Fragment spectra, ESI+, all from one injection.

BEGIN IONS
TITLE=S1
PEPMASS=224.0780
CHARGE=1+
70.065 50 C4H8N+
178.073 999 C7H8N5O+ (CH2O2 lost)
179.076 79
181.097 36
209.092 109
224.078 282 C8H10N5O3+ (precursor)
END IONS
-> Composition C8H10N5O3+; not identified further. Eluted at 0.4 min.

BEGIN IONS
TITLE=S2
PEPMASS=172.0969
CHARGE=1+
60.045 66
71.049 102
72.045 38
95.049 69 C6H7O+ (C2H7NO2 lost)
100.112 82
112.076 999 C6H10NO+ (C2H4O2 lost)
113.060 69 C6H9O2+ (C2H5NO lost)
113.079 70
130.087 130 C6H12NO2+ (C2H2O lost)
130.967 34
148.977 41
149.941 49
154.086 117 C8H12NO2+ (H2O lost)
172.097 184 C8H14NO3+ (precursor)
END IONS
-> Level 3: related to the [M+H-2H2O]+ ion of pantothenic acid, CC(C)(CO)C(O)C(=O)NCCC(=O)O, with -C (-12.0000 Da). Ion formula C8H14NO3+. The scaffold is a hypothesis. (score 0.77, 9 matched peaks). Eluted at 0.5 min.

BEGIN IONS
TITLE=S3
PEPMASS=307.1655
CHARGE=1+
58.941 24
60.045 72 C2H6NO+
80.034 29 CH6NO3+
84.081 389 C5H10N+
85.065 44 C5H9O+
86.096 92 C5H12N+
91.889 56
99.044 27 C5H7O2+
102.091 125 C5H12NO+
111.044 27 C6H7O2+
112.073 26
126.092 122 C7H12NO+
130.087 210 C6H12NO2+
137.108 147 C8H13N2+
139.076 45 C8H11O2+
153.054 27 C8H9O3+
159.092 29 C10H11N2+
172.097 62 C8H14NO3+
203.082 27 C11H11N2O2+
205.203 29
255.848 34
261.160 257 C15H21N2O2+ (CH2O2 lost)
262.163 59
266.185 39
307.165 999 C16H23N2O4+ (precursor)
END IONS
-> Composition C16H23N2O4+; not identified further. Eluted at 0.8 min.

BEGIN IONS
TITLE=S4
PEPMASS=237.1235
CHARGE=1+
82.065 37
84.081 136 C5H10N+
89.060 41
90.977 37
94.065 119 C6H8N+
96.081 43 C6H10N+
97.065 32
120.081 36
134.097 45 C9H12N+
146.097 34
148.076 39
148.112 916 C10H14N+ (C2H3NO3 lost)
149.116 89
158.097 161 C11H12N+ (CH5NO3 lost)
163.123 38
175.123 999 C11H15N2+ (CH2O3 lost)
176.107 84 C11H14NO+ (CH3NO2 lost)
176.127 126
192.089 123
213.923 46
215.912 30
219.113 49 C12H15N2O2+ (H2O lost)
END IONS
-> Composition C12H17N2O3+; not identified further. Eluted at 0.8 min.
Candidates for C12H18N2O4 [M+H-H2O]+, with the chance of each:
- pyrraline, NC(CCCCn1c(C=O)ccc1CO)C(=O)O, p=0.25
- other, p=0.75

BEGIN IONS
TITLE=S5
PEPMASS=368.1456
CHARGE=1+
84.081 54 C5H10N+
116.071 128 C5H10NO2+
120.081 918 C8H10N+
121.085 65
130.065 141 C9H8N+
158.020 48 C4H4N3O4+
171.177 53
172.076 80 C11H10NO+
189.103 69 C11H13N2O+
192.089 136
218.081 77 C12H12NO3+
235.108 999 C12H15N2O3+
236.112 188
238.094 214
252.074 54
263.103 110 C13H15N2O4+
303.306 51
END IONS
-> Ion C16H22N3O7+, likely [M+H]+ of C16H21N3O7; structure open. Eluted at 0.8 min.
Candidates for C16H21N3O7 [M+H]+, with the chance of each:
- Asp-Phe-Ser, NC(CC(=O)O)C(=O)NC(Cc1ccccc1)C(=O)NC(CO)C(=O)O, p=0.43
- Phe-Asp-Ser, NC(Cc1ccccc1)C(=O)NC(CC(=O)O)C(=O)NC(CO)C(=O)O, p=0.05
- other, p=0.52

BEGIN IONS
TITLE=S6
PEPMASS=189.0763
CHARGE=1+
55.055 337 C4H7+
59.050 164 C3H7O+
71.049 108 C4H7O+
79.055 95 C6H7+
81.070 90 C6H9+
82.074 42
83.049 183 C5H7O+
83.086 80 C6H11+
84.081 47
85.029 63 C4H5O2+
85.065 110 C5H9O+
95.049 55 C6H7O+ (C2H6O4 lost)
97.065 227 C6H9O+ (C2H4O4 lost)
99.044 40 C5H7O2+ (C3H6O3 lost)
101.060 88 C5H9O2+ (C3H4O3 lost)
103.039 260 C4H7O3+ (C4H6O2 lost)
107.049 97 C7H7O+ (CH6O4 lost)
109.065 139 C7H9O+ (CH4O4 lost)
111.044 539 C6H7O2+ (C2H6O3 lost)
111.081 197 C7H11O+ (CH2O4 lost)
112.048 95
112.076 68
113.060 102 C6H9O2+ (C2H4O3 lost)
125.060 999 C7H9O2+ (CH2O2 + H2O lost)
125.096 65
126.063 55
127.076 103 C7H11O2+ (CH2O3 lost)
131.071 100 C6H11O3+ (C2H2O2 lost)
135.044 190 C8H7O2+ (3 H2O lost)
139.982 45
143.071 119 C7H11O3+ (CH2O2 lost)
153.055 211 C8H9O3+ (2 H2O lost)
153.091 60
155.070 60
166.944 45
171.065 120 C8H11O4+ (H2O lost)
END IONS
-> Composition C8H13O5+; not identified further. Eluted at 0.9 min.

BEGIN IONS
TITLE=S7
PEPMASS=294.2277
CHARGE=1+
54.036 40
55.055 62 C4H7+
59.050 400 C3H7O+
64.054 55
73.065 695 C4H9O+
80.948 69
81.070 148 C6H9+
83.086 60 C6H11+
84.045 80
90.977 75
91.891 47
93.070 54 C7H9+
95.086 221 C7H11+
97.065 80 C6H9O+
99.081 150 C6H11O+
101.060 999 C5H9O2+
110.009 45
111.081 67 C7H11O+
113.060 73 C6H9O2+
113.096 436 C7H13O+
115.076 166 C6H11O2+
120.081 342
123.081 416
125.060 66 C7H9O2+
128.900 45
130.050 50
137.096 209 C9H13O+
141.091 121 C8H13O2+
147.044 104
148.048 57
155.107 223 C9H15O2+
166.086 238
237.074 52
262.299 60
278.115 85
END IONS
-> Composition C14H32NO5+; not identified further. Eluted at 1.8 min.

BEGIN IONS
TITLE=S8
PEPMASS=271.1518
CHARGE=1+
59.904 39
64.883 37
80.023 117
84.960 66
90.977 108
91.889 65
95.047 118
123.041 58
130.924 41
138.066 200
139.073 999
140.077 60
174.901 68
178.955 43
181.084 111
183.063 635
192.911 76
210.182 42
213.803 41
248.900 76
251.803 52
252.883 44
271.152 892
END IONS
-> Unknown. Eluted at 1.8 min.

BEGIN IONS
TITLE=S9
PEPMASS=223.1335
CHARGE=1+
79.055 61 C6H7+
90.977 184
91.890 69
93.070 125 C7H9+
95.049 83 C6H7O+
95.086 110 C7H11+
97.065 107 C6H9O+
99.044 64 C5H7O2+
100.112 238
101.060 64 C5H9O2+
107.086 139 C8H11+
109.065 555 C7H9O+
109.101 54 C8H13+
111.044 112 C6H7O2+
111.081 58 C7H11O+
113.060 93 C6H9O2+
119.086 88 C9H11+
121.065 69 C8H9O+
121.101 413
123.081 999
123.117 52 C9H15+
135.081 142 C9H11O+ (C4H8O2 lost)
139.112 66 C9H15O+ (C4H4O2 lost)
145.102 73 C11H13+ (C2H6O3 lost)
149.096 283 C10H13O+ (C3H6O2 lost)
163.112 185 C11H15O+ (C2H4O2 lost)
165.055 57 C9H9O3+ (C4H10 lost)
165.091 54 C10H13O2+ (C3H6O lost)
167.070 132 C9H11O3+ (C4H8 lost)
167.107 55 C10H15O2+ (C3H4O lost)
169.086 599 C9H13O3+ (C4H6 lost)
181.123 74 C11H17O2+ (C2H2O lost)
184.970 62
189.092 56 C12H13O2+ (CH6O lost)
191.107 251 C12H15O2+ (CH4O lost)
209.118 103 C12H17O3+ (CH2 lost)
END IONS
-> Composition C13H19O3+; not identified further. Eluted at 2.0 min.

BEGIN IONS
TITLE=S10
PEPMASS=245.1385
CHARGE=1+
59.050 109 C3H7O+
81.070 92 C6H9+
86.097 235
97.065 32
101.060 766 C5H9O2+
102.063 40
109.065 772 C7H9O+
110.068 58
111.044 115 C6H7O2+
121.101 94
123.081 231
127.076 51 C7H11O2+
139.112 40 C9H15O+
141.091 52 C8H13O2+
149.096 37
151.076 47 C9H11O2+ (C3H10O3 lost)
165.091 31
167.107 47 C10H15O2+ (C2H6O3 lost)
169.086 999 C9H13O3+ (C3H8O2 lost)
170.089 99
183.102 61 C10H15O3+ (C2H6O2 lost)
END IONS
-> Ion C12H21O5+; neutral C12H20O5, RDBE 3; structure open. Eluted at 2.0 min.

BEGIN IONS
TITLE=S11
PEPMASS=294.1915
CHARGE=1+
55.055 175 C4H7+
59.050 216 C3H7O+
71.049 173 C4H7O+
75.044 116 C3H7O2+
80.948 142
83.049 311 C5H7O+
84.081 170
85.029 159 C4H5O2+
85.065 144 C5H9O+
90.977 155
95.049 579 C6H7O+
95.086 140 C7H11+
97.065 598 C6H9O+
99.044 348 C5H7O2+
101.060 477 C5H9O2+
109.065 238 C7H9O+
111.044 152 C6H7O2+
111.081 186 C7H11O+
113.060 801 C6H9O2+
115.076 999 C6H11O2+
121.101 116
123.081 184
127.076 141 C7H11O2+
131.071 170 C6H11O3+
135.044 121 C8H7O2+
135.081 161 C9H11O+
136.076 127
137.060 126 C8H9O2+
139.076 216 C8H11O2+
151.076 140 C9H11O2+
165.091 215 C10H13O2+
195.138 140 C12H19O2+ (CH9NO4 lost)
201.076 142
211.097 182
213.112 172 C11H17O4+ (C2H11NO2 lost)
259.118 229
END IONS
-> Best ion formula, uncertain: C13H28NO6+. Eluted at 2.1 min.

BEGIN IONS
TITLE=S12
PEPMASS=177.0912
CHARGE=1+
55.935 86
79.054 76 C6H7+ (C5H6O2 lost)
88.022 282
88.969 161
90.948 120
91.054 176 C7H7+ (C4H6O2 lost)
91.890 63
93.070 127 C7H9+ (C4H4O2 lost)
95.049 121 C6H7O+ (C5H6O lost)
105.070 184 C8H9+ (C3H4O2 lost)
107.086 314 C8H11+ (C3H2O2 lost)
107.951 67
115.980 93
119.050 86 C8H7O+ (C3H6O lost)
119.086 168 C9H11+ (C2H2O2 lost)
121.065 83 C8H9O+ (C3H4O lost)
121.101 388
123.081 88
125.961 84
128.951 586
131.086 254 C10H11+ (CH2O2 lost)
131.975 200
133.102 230 C10H13+ (CO2 lost)
135.081 95 C9H11O+ (C2H2O lost)
135.946 169
137.097 208
145.029 123
146.962 234
149.096 999 C10H13O+ (CO lost)
150.099 137
159.081 71 C11H11O+ (H2O lost)
159.117 100
161.060 70 C10H9O2+ (CH4 lost)
161.096 93
172.952 72
177.091 855 C11H13O2+ (precursor)
END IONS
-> Composition C11H13O2+; not identified further. Eluted at 2.3 min.

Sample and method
Sample origin: Mus musculus
Mass spectrometer: Q Exactive
Study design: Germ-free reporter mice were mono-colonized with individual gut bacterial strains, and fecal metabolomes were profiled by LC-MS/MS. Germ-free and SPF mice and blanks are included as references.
Material: feces
Treatment: mono-colonized with Ruminococcus gnavus
Title: Mono-Colonized GF Reporter Mice
Tags: Germ-free, Mouse
